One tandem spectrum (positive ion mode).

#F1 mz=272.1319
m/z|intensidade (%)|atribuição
74.097|7|C4H12N+
83.086|9|C6H11+
85.029|100|C4H5O2+
86.097|6|C5H12N+
90.977|7|
91.054|6|C7H7+
93.070|81|C7H9+
95.050|6|C6H7O+
107.086|12|C8H11+
109.065|8|C7H9O+
111.044|11|C6H7O2+
111.081|23|C7H11O+
125.042|7|C7H9S+
125.097|6|C8H13O+
126.128|10|C8H16N+
129.092|6|C7H13O2+
133.102|58|C10H13+
134.105|7|
149.096|13|C10H13O+
151.112|17|C10H15O+
160.043|5|C6H10NO2S+
167.107|9|C10H15O2+
185.206|6|
213.112|18|
248.901|5|
254.950|6|
255.123|7|
272.132|57|precursor
-> Ion formula C13H22NO3S+; adduct and structure open. (p = 0.93). It comes off at 2.8 min.

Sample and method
Sample origin: Homo sapiens
Acquired on: Q Exactive
Study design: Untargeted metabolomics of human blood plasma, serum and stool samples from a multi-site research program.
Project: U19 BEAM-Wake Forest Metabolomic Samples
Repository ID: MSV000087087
